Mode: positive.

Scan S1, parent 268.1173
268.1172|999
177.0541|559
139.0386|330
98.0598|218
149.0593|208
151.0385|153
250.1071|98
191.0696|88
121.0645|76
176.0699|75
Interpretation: The ion is C13H18NO5+. RT = 3.2 min.
Peaks: 98.0598 C5H8NO+ | 121.0645 C8H9O+ | 139.0386 C7H7O3+ | 149.0593 C9H9O2+ | 151.0385 C8H7O3+ | 176.0699 C10H10NO2+ (loss of C3H8O3) | 177.0541 C10H9O3+ (loss of C3H9NO2) | 191.0696 C11H11O3+ (loss of C2H7NO2) | 250.1071 C13H16NO4+ (loss of H2O) | 268.1172 C13H18NO5+ precursor

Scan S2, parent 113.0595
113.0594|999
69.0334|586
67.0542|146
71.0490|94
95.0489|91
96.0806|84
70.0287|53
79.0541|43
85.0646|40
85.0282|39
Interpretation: The ion is C6H9O2+. RT = 3.2 min.
Peaks: 67.0542 C5H7+ (loss of CH2O2) | 69.0334 C4H5O+ (loss of C2H4O) | 71.0490 C4H7O+ (loss of C2H2O) | 85.0282 C4H5O2+ (loss of C2H4) | 85.0646 C5H9O+ (loss of CO) | 95.0489 C6H7O+ (loss of H2O) | 113.0594 C6H9O2+ precursor

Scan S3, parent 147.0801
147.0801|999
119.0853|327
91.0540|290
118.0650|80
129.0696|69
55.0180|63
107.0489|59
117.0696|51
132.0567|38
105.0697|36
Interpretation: The ion is C10H11O+. RT = 3.2 min.
Peaks: 55.0180 C3H3O+ (loss of C7H8) | 91.0540 C7H7+ (loss of C3H4O) | 105.0697 C8H9+ (loss of C2H2O) | 107.0489 C7H7O+ (loss of C3H4) | 117.0696 C9H9+ (loss of CH2O) | 119.0853 C9H11+ (loss of CO) | 129.0696 C10H9+ (loss of H2O) | 132.0567 C9H8O+• | 147.0801 C10H11O+ precursor

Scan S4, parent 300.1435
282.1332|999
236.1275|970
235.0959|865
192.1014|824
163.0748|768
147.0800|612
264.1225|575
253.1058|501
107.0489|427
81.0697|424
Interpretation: Ion C14H22NO6+, likely [M+H]+ of C14H21NO6; structure open. RT = 3.2 min.
Peaks: 81.0697 C6H9+ | 107.0489 C7H7O+ | 147.0800 C10H11O+ | 163.0748 C10H11O2+ | 192.1014 C11H14NO2+ | 235.0959 C13H15O4+ (loss of CH7NO2) | 236.1275 C13H18NO3+ (loss of CH2O2 + H2O) | 253.1058 C13H17O5+ (loss of CH5NO) | 264.1225 C14H18NO4+ (loss of 2 H2O) | 282.1332 C14H20NO5+ (loss of H2O)

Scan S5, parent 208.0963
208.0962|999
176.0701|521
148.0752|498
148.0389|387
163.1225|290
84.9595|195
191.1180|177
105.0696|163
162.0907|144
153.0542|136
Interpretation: The ion is C11H14NO3+. RT = 3.2 min.
Peaks: 105.0696 C8H9+ | 148.0389 C8H6NO2+ (loss of C3H8O) | 148.0752 C9H10NO+ (loss of C2H4O2) | 153.0542 C8H9O3+ (loss of C3H5N) | 162.0907 C10H12NO+ (loss of CH2O2) | 176.0701 C10H10NO2+ (loss of CH4O) | 208.0962 C11H14NO3+ precursor

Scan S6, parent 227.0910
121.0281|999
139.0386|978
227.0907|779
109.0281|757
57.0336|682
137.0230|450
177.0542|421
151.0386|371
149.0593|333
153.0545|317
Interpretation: Ion C11H15O5+, likely [M+H]+ of C11H14O5; structure open. RT = 3.2 min.
Candidates for C11H14O5 [M+H]+, with the chance of each: Sarracenin, COC(=O)C1=COC2OC3CC1C2C(C)O3 0.20 | COC(=O)C1=COC2OC3OC(C)CC2C13 0.06 | (2'-oxodelitpyrone A, CCC(=O)C(O)c1c(OC)cc(=O)oc1C 0.03 | none of these 0.71
Peaks: 57.0336 C3H5O+ | 109.0281 C6H5O2+ | 121.0281 C7H5O2+ | 137.0230 C7H5O3+ (loss of C4H10O2) | 139.0386 C7H7O3+ (loss of C4H8O2) | 149.0593 C9H9O2+ (loss of C2H6O3) | 151.0386 C8H7O3+ (loss of C3H8O2) | 153.0545 C8H9O3+ (loss of C3H6O2) | 177.0542 C10H9O3+ (loss of CH6O2) | 227.0907 C11H15O5+ precursor

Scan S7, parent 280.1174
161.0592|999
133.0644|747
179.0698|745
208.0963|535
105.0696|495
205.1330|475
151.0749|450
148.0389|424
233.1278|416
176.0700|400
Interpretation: The ion is C14H18NO5+. RT = 3.2 min.
Peaks: 105.0696 C8H9+ | 133.0644 C9H9O+ | 148.0389 C8H6NO2+ | 151.0749 C9H11O2+ | 161.0592 C10H9O2+ | 176.0700 C10H10NO2+ | 179.0698 C10H11O3+ | 208.0963 C11H14NO3+ (loss of C3H4O2)

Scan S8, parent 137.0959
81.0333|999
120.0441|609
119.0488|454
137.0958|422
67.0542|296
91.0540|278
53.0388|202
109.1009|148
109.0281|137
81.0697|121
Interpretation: The ion is C9H13O+. RT = 3.3 min.
Peaks: 53.0388 C4H5+ (loss of C5H8O) | 67.0542 C5H7+ (loss of C4H6O) | 81.0333 C5H5O+ (loss of C4H8) | 81.0697 C6H9+ (loss of C3H4O) | 91.0540 C7H7+ (loss of C2H6O) | 109.1009 C8H13+ (loss of CO) | 137.0958 C9H13O+ precursor

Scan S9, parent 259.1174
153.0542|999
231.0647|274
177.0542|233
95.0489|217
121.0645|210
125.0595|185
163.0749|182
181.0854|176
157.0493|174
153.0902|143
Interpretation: Ion C12H19O6+, likely [M+H]+ of C12H18O6; structure open. RT = 3.3 min.
Candidates for C12H18O6 [M+H]+, with the chance of each: COC(=O)C1=COC(C)C2C1C(O)C(O)C2(C)O 0.08 | COC(=O)C1=COC(O)C2C(C)OC(OC)CC12 (in silico) 0.06 | Murranolide A, COC(CC1(OC)C=CC(=O)O1)C1OC1C(C)O 0.04 | none of these 0.82
Peaks: 95.0489 C6H7O+ | 121.0645 C8H9O+ | 125.0595 C7H9O2+ | 153.0542 C8H9O3+ | 153.0902 C9H13O2+ | 157.0493 C7H9O4+ | 163.0749 C10H11O2+ (loss of C2H8O4) | 177.0542 C10H9O3+ (loss of C2H10O3) | 181.0854 C10H13O3+ (loss of C2H6O3)

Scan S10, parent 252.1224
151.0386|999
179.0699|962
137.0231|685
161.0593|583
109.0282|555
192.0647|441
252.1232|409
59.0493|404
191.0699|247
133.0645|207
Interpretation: The ion is C13H18NO4+. RT = 3.3 min.
Peaks: 59.0493 C3H7O+ | 109.0282 C6H5O2+ | 133.0645 C9H9O+ | 137.0231 C7H5O3+ | 151.0386 C8H7O3+ | 161.0593 C10H9O2+ (loss of C3H9NO2) | 179.0699 C10H11O3+ (loss of C3H7NO) | 191.0699 C11H11O3+ (loss of C2H7NO) | 192.0647 C10H10NO3+ (loss of C3H8O) | 252.1232 C13H18NO4+ precursor

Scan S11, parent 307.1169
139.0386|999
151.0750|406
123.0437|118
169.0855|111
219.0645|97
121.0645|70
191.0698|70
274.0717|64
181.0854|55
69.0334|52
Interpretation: The ion is C16H19O6+. RT = 3.3 min.
Peaks: 69.0334 C4H5O+ | 121.0645 C8H9O+ | 123.0437 C7H7O2+ | 139.0386 C7H7O3+ | 151.0750 C9H11O2+ | 169.0855 C9H13O3+ | 181.0854 C10H13O3+ | 191.0698 C11H11O3+ | 219.0645 C12H11O4+ (loss of C4H8O2)

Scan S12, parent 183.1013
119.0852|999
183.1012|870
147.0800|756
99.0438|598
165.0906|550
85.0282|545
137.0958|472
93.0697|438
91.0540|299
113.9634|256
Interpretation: The ion is C10H15O3+. RT = 3.3 min.
Peaks: 85.0282 C4H5O2+ (loss of C6H10O) | 91.0540 C7H7+ (loss of C3H8O3) | 93.0697 C7H9+ (loss of C3H6O3) | 99.0438 C5H7O2+ (loss of C5H8O) | 119.0852 C9H11+ (loss of CH2O2 + H2O) | 137.0958 C9H13O+ (loss of CH2O2) | 147.0800 C10H11O+ (loss of 2 H2O) | 165.0906 C10H13O2+ (loss of H2O) | 183.1012 C10H15O3+ precursor

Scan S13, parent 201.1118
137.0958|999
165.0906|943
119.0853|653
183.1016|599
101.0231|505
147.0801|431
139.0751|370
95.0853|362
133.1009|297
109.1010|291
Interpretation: The ion is C10H17O4+. RT = 3.3 min.
Peaks: 95.0853 C7H11+ | 101.0231 C4H5O3+ | 109.1010 C8H13+ (loss of C2H4O4) | 119.0853 C9H11+ (loss of CH6O4) | 137.0958 C9H13O+ (loss of CH2O2 + H2O) | 139.0751 C8H11O2+ (loss of C2H6O2) | 147.0801 C10H11O+ (loss of 3 H2O) | 165.0906 C10H13O2+ (loss of 2 H2O) | 183.1016 C10H15O3+ (loss of H2O)

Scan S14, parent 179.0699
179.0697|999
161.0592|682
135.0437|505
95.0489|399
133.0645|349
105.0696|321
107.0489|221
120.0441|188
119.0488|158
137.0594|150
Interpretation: The ion is C10H11O3+. RT = 3.3 min.
Peaks: 95.0489 C6H7O+ (loss of C4H4O2) | 105.0696 C8H9+ (loss of C2H2O3) | 107.0489 C7H7O+ (loss of C3H4O2) | 119.0488 C8H7O+ (loss of C2H4O2) | 133.0645 C9H9O+ (loss of CH2O2) | 135.0437 C8H7O2+ (loss of C2H4O) | 137.0594 C8H9O2+ (loss of C2H2O) | 161.0592 C10H9O2+ (loss of H2O) | 179.0697 C10H11O3+ precursor

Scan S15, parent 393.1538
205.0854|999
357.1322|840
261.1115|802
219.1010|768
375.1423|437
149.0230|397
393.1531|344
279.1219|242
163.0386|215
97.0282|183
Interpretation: Tentative composition C20H25O8+. RT = 3.3 min.
Peaks: 97.0282 C5H5O2+ | 149.0230 C8H5O3+ | 163.0386 C9H7O3+ | 205.0854 C12H13O3+ | 219.1010 C13H15O3+ | 261.1115 C15H17O4+ | 279.1219 C15H19O5+ | 357.1322 C20H21O6+ (loss of 2 H2O) | 375.1423 C20H23O7+ (loss of H2O) | 393.1531 C20H25O8+ precursor

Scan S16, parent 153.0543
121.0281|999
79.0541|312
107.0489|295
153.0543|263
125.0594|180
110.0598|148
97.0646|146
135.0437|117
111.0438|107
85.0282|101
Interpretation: The ion is C8H9O3+. RT = 3.3 min.
Peaks: 79.0541 C6H7+ (loss of C2H2O3) | 85.0282 C4H5O2+ (loss of C4H4O) | 97.0646 C6H9O+ (loss of C2O2) | 107.0489 C7H7O+ (loss of CH2O2) | 111.0438 C6H7O2+ (loss of C2H2O) | 121.0281 C7H5O2+ (loss of CH4O) | 125.0594 C7H9O2+ (loss of CO) | 135.0437 C8H7O2+ (loss of H2O) | 153.0543 C8H9O3+ precursor

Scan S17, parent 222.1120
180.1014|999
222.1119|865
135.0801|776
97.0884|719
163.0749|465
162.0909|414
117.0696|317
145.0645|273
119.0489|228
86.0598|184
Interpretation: The ion is C12H16NO3+. RT = 3.4 min.
Peaks: 86.0598 C4H8NO+ | 117.0696 C9H9+ | 119.0489 C8H7O+ | 135.0801 C9H11O+ (loss of C3H5NO2) | 145.0645 C10H9O+ (loss of C2H7NO2) | 162.0909 C10H12NO+ (loss of C2H4O2) | 163.0749 C10H11O2+ (loss of C2H5NO) | 180.1014 C10H14NO2+ (loss of C2H2O) | 222.1119 C12H16NO3+ precursor

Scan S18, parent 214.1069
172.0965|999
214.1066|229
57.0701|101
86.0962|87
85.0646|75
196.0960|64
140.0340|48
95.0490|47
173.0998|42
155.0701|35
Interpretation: The ion is C10H16NO4+. RT = 3.4 min.
Peaks: 57.0701 C4H9+ | 85.0646 C5H9O+ | 86.0962 C5H12N+ | 95.0490 C6H7O+ | 140.0340 C6H6NO3+ (loss of C4H10O) | 172.0965 C8H14NO3+ (loss of C2H2O) | 196.0960 C10H14NO3+ (loss of H2O) | 214.1066 C10H16NO4+ precursor

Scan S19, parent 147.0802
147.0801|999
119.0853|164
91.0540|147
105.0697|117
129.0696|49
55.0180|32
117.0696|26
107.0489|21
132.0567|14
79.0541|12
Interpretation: The ion is C10H11O+. RT = 3.4 min.
Peaks: 55.0180 C3H3O+ (loss of C7H8) | 79.0541 C6H7+ (loss of C4H4O) | 91.0540 C7H7+ (loss of C3H4O) | 105.0697 C8H9+ (loss of C2H2O) | 107.0489 C7H7O+ (loss of C3H4) | 117.0696 C9H9+ (loss of CH2O) | 119.0853 C9H11+ (loss of CO) | 129.0696 C10H9+ (loss of H2O) | 147.0801 C10H11O+ precursor

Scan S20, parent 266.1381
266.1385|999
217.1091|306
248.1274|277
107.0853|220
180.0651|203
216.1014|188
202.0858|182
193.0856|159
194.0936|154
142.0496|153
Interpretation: The ion is C14H20NO4+. RT = 3.4 min.
Peaks: 107.0853 C8H11+ | 142.0496 C6H8NO3+ | 180.0651 C9H10NO3+ (loss of C5H10O) | 193.0856 C11H13O3+ (loss of C3H7NO) | 194.0936 C11H14O3+• | 202.0858 C12H12NO2+ (loss of C2H8O2) | 216.1014 C13H14NO2+ (loss of CH6O2) | 217.1091 C13H15NO2+• | 248.1274 C14H18NO3+ (loss of H2O) | 266.1385 C14H20NO4+ precursor

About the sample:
Sample origin: Alternaria
MS platform: Q Exactive
Run details: extract: ethyl acetate; material: fungal culture extract; method: C18 reverse phase, positive ESI, Q Exactive; time: 3 weeks
Data set: Chemical and Genetic Fungal Diversity
